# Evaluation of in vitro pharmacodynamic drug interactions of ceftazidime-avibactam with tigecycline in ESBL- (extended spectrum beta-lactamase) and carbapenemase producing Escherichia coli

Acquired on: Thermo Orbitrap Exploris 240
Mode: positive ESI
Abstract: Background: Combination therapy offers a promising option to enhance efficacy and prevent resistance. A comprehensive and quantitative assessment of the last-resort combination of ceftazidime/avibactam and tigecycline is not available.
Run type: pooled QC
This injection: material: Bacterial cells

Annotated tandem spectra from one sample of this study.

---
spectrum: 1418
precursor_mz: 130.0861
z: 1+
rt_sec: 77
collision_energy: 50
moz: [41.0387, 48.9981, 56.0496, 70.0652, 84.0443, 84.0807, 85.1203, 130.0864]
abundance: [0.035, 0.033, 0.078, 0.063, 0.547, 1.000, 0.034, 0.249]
C6H12NO2+; most likely C6H11NO2 as [M+H]+. No structure assigned.
Possible structures for C6H11NO2 [M+H]+ (probability): Pipecolic acid, O=C(O)C1CCCCN1 (0.35) | other (0.65)
Peaks: 130.0864 = C6H12NO2+ (precursor) | 84.0807 = C5H10N+ (CH2O2 lost) | 84.0443 = C4H6NO+ (C2H6O lost) | 70.0652 = C4H8N+ (C2H4O2 lost) | 56.0496 = C3H6N+ (C3H6O2 lost)

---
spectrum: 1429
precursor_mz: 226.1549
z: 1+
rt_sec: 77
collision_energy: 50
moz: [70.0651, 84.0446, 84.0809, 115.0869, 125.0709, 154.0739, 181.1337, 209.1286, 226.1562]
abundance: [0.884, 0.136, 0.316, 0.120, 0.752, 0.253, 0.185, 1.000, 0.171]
Ion formula C11H20N3O2+; adduct and structure open.
Peaks: 226.1562 = C11H20N3O2+ (precursor) | 209.1286 = C11H17N2O2+ (NH3 lost) | 181.1337 = C10H17N2O+ (CH3NO lost) | 154.0739 = C7H10N2O2+• | 125.0709 = C6H9N2O+ (C5H11NO lost) | 115.0869 = C5H11N2O+ (C6H9NO lost) | 84.0809 = C5H10N+ (C6H10N2O2 lost) | 84.0446 = C4H6NO+ (C7H14N2O lost) | 70.0651 = C4H8N+ (C7H12N2O2 lost)

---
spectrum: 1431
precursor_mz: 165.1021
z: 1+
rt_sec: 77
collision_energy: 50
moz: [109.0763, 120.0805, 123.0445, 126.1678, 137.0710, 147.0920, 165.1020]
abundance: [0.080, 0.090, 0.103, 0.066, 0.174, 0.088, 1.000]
Ion formula C9H13N2O+; adduct and structure open.
Peaks: 165.1020 = C9H13N2O+ (precursor) | 147.0920 = C9H11N2+ (H2O lost) | 137.0710 = C7H9N2O+ (C2H4 lost) | 120.0805 = C8H10N+ (CH3NO lost) | 109.0763 = C6H9N2+ (C3H4O lost)

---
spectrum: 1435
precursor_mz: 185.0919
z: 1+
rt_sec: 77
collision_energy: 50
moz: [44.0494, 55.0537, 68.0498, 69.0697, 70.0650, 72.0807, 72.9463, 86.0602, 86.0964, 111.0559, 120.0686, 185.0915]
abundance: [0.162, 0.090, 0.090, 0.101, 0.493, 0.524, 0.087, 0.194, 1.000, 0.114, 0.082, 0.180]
Ion formula C8H13N2O3+; adduct and structure open.
Possible structures for C8H12N2O3 [M+H]+ (probability): 3-[3-(hydroxymethyl)pyrazin-2-yl]propane-1,2-diol, OCc1nccnc1CC(O)CO (0.08) | 4-pyrazin-2-ylbutane-1,2,3-triol, OCC(O)C(O)Cc1cnccn1 (0.04) | other (0.88)
Peaks: 185.0915 = C8H13N2O3+ (precursor) | 111.0559 = C5H7N2O+ (C3H6O2 lost) | 86.0964 = C5H12N+ (C3HNO3 lost) | 86.0602 = C4H8NO+ (C4H5NO2 lost) | 72.0807 = C4H10N+ (C4H3NO3 lost) | 70.0650 = C4H8N+ (C4H5NO3 lost) | 69.0697 = C5H9+ (C3H4N2O3 lost) | 68.0498 = C4H6N+ (C4H7NO3 lost) | 55.0537 = C4H7+ (C4H6N2O3 lost) | 44.0494 = C2H6N+ (C6H7NO3 lost)

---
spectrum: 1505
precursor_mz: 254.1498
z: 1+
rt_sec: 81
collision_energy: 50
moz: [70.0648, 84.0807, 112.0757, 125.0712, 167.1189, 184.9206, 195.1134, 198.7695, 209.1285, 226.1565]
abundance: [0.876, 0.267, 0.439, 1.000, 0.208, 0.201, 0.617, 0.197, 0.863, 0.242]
Ion formula C12H20N3O3+; adduct and structure open.
Peaks: 209.1285 = C11H17N2O2+ (CH3NO lost) | 195.1134 = C10H15N2O2+ (C2H5NO lost) | 125.0712 = C6H9N2O+ (C6H11NO2 lost) | 112.0757 = C6H10NO+ (C6H10N2O2 lost) | 84.0807 = C5H10N+ (C7H10N2O3 lost) | 70.0648 = C4H8N+ (C8H12N2O3 lost)

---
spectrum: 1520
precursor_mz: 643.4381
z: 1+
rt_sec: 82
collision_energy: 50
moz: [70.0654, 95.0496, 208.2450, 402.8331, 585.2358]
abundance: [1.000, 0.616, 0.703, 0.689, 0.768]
No annotation.

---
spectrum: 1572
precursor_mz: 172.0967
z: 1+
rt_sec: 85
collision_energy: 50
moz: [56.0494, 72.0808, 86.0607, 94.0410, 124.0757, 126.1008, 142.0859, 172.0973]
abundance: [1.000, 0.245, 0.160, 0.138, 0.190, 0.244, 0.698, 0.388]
Ion formula C8H14NO3+; adduct and structure open.
Peaks: 172.0973 = C8H14NO3+ (precursor) | 142.0859 = C7H12NO2+ (CH2O lost) | 124.0757 = C7H10NO+ (CH4O2 lost) | 94.0410 = C6H6O+• | 86.0607 = C4H8NO+ (C4H6O2 lost) | 72.0808 = C4H10N+ (C4H4O3 lost) | 56.0494 = C3H6N+ (C5H8O3 lost)

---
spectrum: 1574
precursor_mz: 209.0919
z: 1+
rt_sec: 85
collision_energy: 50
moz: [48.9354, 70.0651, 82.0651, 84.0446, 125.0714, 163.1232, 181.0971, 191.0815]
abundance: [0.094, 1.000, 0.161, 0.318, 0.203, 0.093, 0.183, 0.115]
Ion formula C10H13N2O3+; adduct and structure open.
Possible structures (probability): 1,7-diazatricyclo[7.3.0.03,7]dodecane-2,6,8-trione, O=C1C2CCC(=O)N2C(=O)C2CCCN12 as [M+H]+ (0.21) | Cyclo(Pro-Glu), O=C(O)CCC1NC(=O)C2CCCN2C1=O as [M+H-H2O]+ (0.10) | PyroGlu-Pro, O=C1CCC(C(=O)N2CCCC2C(=O)O)N1 as [M+H-H2O]+ (0.06) | other (0.63)
Peaks: 191.0815 = C10H11N2O2+ (H2O lost) | 181.0971 = C9H13N2O2+ (CO lost) | 125.0714 = C6H9N2O+ (C4H4O2 lost) | 84.0446 = C4H6NO+ (C6H7NO2 lost) | 82.0651 = C5H8N+ (C5H5NO3 lost) | 70.0651 = C4H8N+ (C6H5NO3 lost)

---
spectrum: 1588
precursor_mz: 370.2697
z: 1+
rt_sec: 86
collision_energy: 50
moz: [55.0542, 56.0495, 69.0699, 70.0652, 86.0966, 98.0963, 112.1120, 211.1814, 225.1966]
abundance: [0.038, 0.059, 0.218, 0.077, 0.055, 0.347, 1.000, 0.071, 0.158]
C19H36N3O4+; most likely C19H35N3O4 as [M+H]+. No structure assigned.
Peaks: 225.1966 = C13H25N2O+ (C6H11NO3 lost) | 211.1814 = C12H23N2O+ (C7H13NO3 lost) | 112.1120 = C7H14N+ | 98.0963 = C6H12N+ | 86.0966 = C5H12N+ | 70.0652 = C4H8N+ | 69.0699 = C5H9+ | 56.0495 = C3H6N+

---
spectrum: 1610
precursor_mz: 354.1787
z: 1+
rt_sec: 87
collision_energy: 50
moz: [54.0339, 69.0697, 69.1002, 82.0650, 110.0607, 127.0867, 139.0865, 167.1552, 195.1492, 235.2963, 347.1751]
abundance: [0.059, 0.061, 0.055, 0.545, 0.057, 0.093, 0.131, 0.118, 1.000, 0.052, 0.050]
C15H29KN3O4+; most likely C15H29N3O4 as [M+K]+. No structure assigned. This ion alone may not settle the call.
Peaks: 195.1492 = C11H19N2O+ (C4H10KNO3 lost) | 139.0865 = C7H11N2O+ | 127.0867 = C6H11N2O+ | 110.0607 = C6H8NO+ | 82.0650 = C5H8N+ | 69.0697 = C5H9+ | 54.0339 = C3H4N+

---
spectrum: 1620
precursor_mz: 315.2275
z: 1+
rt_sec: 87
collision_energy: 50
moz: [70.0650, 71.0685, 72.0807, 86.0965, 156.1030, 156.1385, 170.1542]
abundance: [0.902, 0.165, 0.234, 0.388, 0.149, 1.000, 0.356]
C16H31N2O4+; most likely C16H30N2O4 as [M+H]+. No structure assigned.
Peaks: 170.1542 = C10H20NO+ (C6H11NO3 lost) | 156.1385 = C9H18NO+ (C7H13NO3 lost) | 86.0965 = C5H12N+ | 72.0807 = C4H10N+ | 70.0650 = C4H8N+

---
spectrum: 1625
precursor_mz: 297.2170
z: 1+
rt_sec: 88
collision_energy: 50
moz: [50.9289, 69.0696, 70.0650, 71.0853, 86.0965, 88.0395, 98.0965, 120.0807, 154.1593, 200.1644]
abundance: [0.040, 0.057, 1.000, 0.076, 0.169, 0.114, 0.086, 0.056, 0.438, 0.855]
Ion formula C16H29N2O3+; adduct and structure open.
Peaks: 200.1644 = C11H22NO2+ (C5H7NO lost) | 154.1593 = C10H20N+ (C6H9NO3 lost) | 120.0807 = C8H10N+ (C8H19NO3 lost) | 98.0965 = C6H12N+ (C10H17NO3 lost) | 88.0395 = C3H6NO2+ | 86.0965 = C5H12N+ | 71.0853 = C5H11+ | 70.0650 = C4H8N+ | 69.0696 = C5H9+

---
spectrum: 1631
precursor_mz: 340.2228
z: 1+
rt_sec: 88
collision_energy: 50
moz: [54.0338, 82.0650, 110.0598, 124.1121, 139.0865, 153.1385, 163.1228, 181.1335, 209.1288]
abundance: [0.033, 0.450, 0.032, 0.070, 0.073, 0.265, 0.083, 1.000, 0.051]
Ion formula probably C17H30N3O4+.
Peaks: 209.1288 = C11H17N2O2+ (C6H13NO2 lost) | 181.1335 = C10H17N2O+ (C7H13NO3 lost) | 163.1228 = C10H15N2+ (C7H15NO4 lost) | 153.1385 = C9H17N2+ (C8H13NO4 lost) | 139.0865 = C7H11N2O+ | 124.1121 = C8H14N+ | 82.0650 = C5H8N+

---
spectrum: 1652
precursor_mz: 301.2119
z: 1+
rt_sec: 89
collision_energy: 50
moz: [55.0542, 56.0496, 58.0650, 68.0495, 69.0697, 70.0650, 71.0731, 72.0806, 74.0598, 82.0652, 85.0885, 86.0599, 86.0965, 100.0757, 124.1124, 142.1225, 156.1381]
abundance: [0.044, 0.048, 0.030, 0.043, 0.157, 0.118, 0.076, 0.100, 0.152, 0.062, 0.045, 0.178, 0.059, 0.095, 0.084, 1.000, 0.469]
C15H29N2O4+; most likely C15H28N2O4 as [M+H]+. No structure assigned.
Peaks: 156.1381 = C9H18NO+ (C6H11NO3 lost) | 142.1225 = C8H16NO+ (C7H13NO3 lost) | 124.1124 = C8H14N+ (C7H15NO4 lost) | 100.0757 = C5H10NO+ | 86.0965 = C5H12N+ | 86.0599 = C4H8NO+ | 82.0652 = C5H8N+ | 74.0598 = C3H8NO+ | 72.0806 = C4H10N+ | 70.0650 = C4H8N+ | 69.0697 = C5H9+ | 68.0495 = C4H6N+ | 56.0496 = C3H6N+ | 55.0542 = C4H7+

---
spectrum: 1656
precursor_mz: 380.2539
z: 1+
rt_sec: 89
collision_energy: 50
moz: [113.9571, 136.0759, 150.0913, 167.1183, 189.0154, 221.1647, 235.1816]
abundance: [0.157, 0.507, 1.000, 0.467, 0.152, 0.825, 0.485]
Ion formula probably C20H34N3O4+.
Peaks: 221.1647 = C13H21N2O+ (C7H13NO3 lost) | 167.1183 = C9H15N2O+ | 150.0913 = C9H12NO+ | 136.0759 = C8H10NO+

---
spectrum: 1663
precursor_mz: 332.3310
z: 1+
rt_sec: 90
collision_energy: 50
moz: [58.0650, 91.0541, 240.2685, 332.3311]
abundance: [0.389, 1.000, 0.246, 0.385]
Ion formula C23H42N+; adduct and structure open.
Peaks: 332.3311 = C23H42N+ (precursor) | 240.2685 = C16H34N+ (C7H8 lost) | 91.0541 = C7H7+ | 58.0650 = C3H8N+

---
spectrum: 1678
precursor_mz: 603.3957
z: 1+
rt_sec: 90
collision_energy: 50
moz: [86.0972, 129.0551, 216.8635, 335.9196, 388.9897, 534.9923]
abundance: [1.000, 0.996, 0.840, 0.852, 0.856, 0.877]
No annotation.

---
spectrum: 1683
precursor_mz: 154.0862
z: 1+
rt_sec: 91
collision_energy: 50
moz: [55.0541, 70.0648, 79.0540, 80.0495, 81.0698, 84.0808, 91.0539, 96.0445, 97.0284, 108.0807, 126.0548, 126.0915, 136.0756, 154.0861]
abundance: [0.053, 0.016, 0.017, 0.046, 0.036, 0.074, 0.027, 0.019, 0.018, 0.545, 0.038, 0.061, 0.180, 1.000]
Ion formula C8H12NO2+; adduct and structure open.
Peaks: 154.0861 = C8H12NO2+ (precursor) | 136.0756 = C8H10NO+ (H2O lost) | 126.0915 = C7H12NO+ (CO lost) | 126.0548 = C6H8NO2+ (C2H4 lost) | 108.0807 = C7H10N+ (CH2O2 lost) | 91.0539 = C7H7+ (CH5NO2 lost) | 84.0808 = C5H10N+ (C3H2O2 lost) | 81.0698 = C6H9+ (C2H3NO2 lost) | 80.0495 = C5H6N+ (C3H6O2 lost) | 55.0541 = C4H7+ (C4H5NO2 lost)

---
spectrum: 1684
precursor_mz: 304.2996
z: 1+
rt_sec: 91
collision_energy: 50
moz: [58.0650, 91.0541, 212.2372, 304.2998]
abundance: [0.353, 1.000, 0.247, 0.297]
Ion formula C21H38N+; adduct and structure open.
Peaks: 304.2998 = C21H38N+ (precursor) | 212.2372 = C14H30N+ (C7H8 lost) | 91.0541 = C7H7+ | 58.0650 = C3H8N+

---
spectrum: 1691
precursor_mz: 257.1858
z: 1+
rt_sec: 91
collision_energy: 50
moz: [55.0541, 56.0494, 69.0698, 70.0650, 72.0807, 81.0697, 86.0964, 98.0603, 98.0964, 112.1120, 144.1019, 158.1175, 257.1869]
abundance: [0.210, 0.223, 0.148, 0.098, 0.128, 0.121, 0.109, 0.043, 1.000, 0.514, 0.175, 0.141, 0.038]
C13H25N2O3+; most likely C13H24N2O3 as [M+H]+. No structure assigned.
Peaks: 257.1869 = C13H25N2O3+ (precursor) | 158.1175 = C8H16NO2+ (C5H9NO lost) | 144.1019 = C7H14NO2+ (C6H11NO lost) | 112.1120 = C7H14N+ (C6H11NO3 lost) | 98.0964 = C6H12N+ (C7H13NO3 lost) | 98.0603 = C5H8NO+ (C8H17NO2 lost) | 86.0964 = C5H12N+ (C8H13NO3 lost) | 81.0697 = C6H9+ (C7H16N2O3 lost) | 72.0807 = C4H10N+ (C9H15NO3 lost) | 70.0650 = C4H8N+ (C9H17NO3 lost) | 69.0698 = C5H9+ (C8H16N2O3 lost) | 56.0494 = C3H6N+ | 55.0541 = C4H7+

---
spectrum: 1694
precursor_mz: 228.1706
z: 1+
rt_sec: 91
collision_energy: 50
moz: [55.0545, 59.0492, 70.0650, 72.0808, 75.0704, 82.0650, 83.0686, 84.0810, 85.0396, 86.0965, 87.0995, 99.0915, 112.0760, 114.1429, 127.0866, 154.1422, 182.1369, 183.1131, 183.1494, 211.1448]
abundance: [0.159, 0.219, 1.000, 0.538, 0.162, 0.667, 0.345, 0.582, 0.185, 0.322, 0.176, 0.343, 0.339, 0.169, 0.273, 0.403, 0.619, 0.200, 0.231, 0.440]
Ion formula C11H22N3O2+; adduct and structure open.
Peaks: 211.1448 = C11H19N2O2+ (NH3 lost) | 183.1494 = C10H19N2O+ (CH3NO lost) | 183.1131 = C9H15N2O2+ (C2H7N lost) | 127.0866 = C6H11N2O+ (C5H11NO lost) | 112.0760 = C6H10NO+ (C5H12N2O lost) | 99.0915 = C5H11N2+ (C6H11NO2 lost) | 86.0965 = C5H12N+ (C6H10N2O2 lost) | 85.0396 = C3H5N2O+ (C8H17NO lost) | 84.0810 = C5H10N+ (C6H12N2O2 lost) | 82.0650 = C5H8N+ (C6H14N2O2 lost) | 72.0808 = C4H10N+ (C7H12N2O2 lost) | 70.0650 = C4H8N+ (C7H14N2O2 lost) | 59.0492 = C3H7O+ (C8H15N3O lost) | 55.0545 = C4H7+ (C7H15N3O2 lost)

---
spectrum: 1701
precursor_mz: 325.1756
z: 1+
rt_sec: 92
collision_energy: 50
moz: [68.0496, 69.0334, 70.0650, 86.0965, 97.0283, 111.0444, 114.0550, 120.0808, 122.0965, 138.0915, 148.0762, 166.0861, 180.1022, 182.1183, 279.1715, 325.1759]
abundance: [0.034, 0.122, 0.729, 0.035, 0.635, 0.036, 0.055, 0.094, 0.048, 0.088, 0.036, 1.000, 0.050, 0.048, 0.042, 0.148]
C16H25N2O5+; most likely C16H24N2O5 as [M+H]+. No structure assigned.
Peaks: 325.1759 = C16H25N2O5+ (precursor) | 182.1183 = C10H16NO2+ (C6H9NO3 lost) | 180.1022 = C10H14NO2+ (C6H11NO3 lost) | 166.0861 = C9H12NO2+ (C7H13NO3 lost) | 138.0915 = C8H12NO+ (C8H13NO4 lost) | 122.0965 = C8H12N+ | 120.0808 = C8H10N+ | 114.0550 = C5H8NO2+ | 97.0283 = C5H5O2+ | 70.0650 = C4H8N+ | 69.0334 = C4H5O+

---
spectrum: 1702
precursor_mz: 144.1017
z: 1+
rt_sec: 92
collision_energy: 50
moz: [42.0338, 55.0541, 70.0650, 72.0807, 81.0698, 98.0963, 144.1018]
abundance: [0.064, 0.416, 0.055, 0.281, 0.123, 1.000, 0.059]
Ion formula C7H14NO2+; adduct and structure open.
Peaks: 144.1018 = C7H14NO2+ (precursor) | 98.0963 = C6H12N+ (CH2O2 lost) | 81.0698 = C6H9+ (CH5NO2 lost) | 72.0807 = C4H10N+ (C3H4O2 lost) | 70.0650 = C4H8N+ (C3H6O2 lost) | 55.0541 = C4H7+ (C3H7NO2 lost) | 42.0338 = C2H4N+ (C5H10O2 lost)

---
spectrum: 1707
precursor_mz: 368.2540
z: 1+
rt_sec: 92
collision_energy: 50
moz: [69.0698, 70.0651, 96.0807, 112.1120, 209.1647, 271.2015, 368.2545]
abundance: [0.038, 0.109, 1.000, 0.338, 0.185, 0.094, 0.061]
C19H34N3O4+; most likely C19H33N3O4 as [M+H]+. No structure assigned.
Peaks: 368.2545 = C19H34N3O4+ (precursor) | 271.2015 = C14H27N2O3+ (C5H7NO lost) | 209.1647 = C12H21N2O+ (C7H13NO3 lost) | 112.1120 = C7H14N+ | 96.0807 = C6H10N+ | 70.0651 = C4H8N+

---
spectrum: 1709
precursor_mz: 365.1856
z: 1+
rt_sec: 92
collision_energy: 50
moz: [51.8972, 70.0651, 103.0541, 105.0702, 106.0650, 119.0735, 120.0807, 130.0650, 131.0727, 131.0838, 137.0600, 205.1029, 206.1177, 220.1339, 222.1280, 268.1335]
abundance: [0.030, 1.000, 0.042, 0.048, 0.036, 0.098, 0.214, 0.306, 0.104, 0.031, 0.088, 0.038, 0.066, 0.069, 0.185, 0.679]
C22H25N2O3+; most likely C22H24N2O3 as [M+H]+. No structure assigned. Likely class: Carboxylic acids and derivatives.
Peaks: 268.1335 = C17H18NO2+ (C5H7NO lost) | 222.1280 = C16H16N+ (C6H9NO3 lost) | 220.1339 = C13H18NO2+ (C9H7NO lost) | 206.1177 = C12H16NO2+ (C10H9NO lost) | 137.0600 = C8H9O2+ | 131.0727 = C9H9N+• | 130.0650 = C9H8N+ | 120.0807 = C8H10N+ | 105.0702 = C8H9+ | 103.0541 = C8H7+ | 70.0651 = C4H8N+
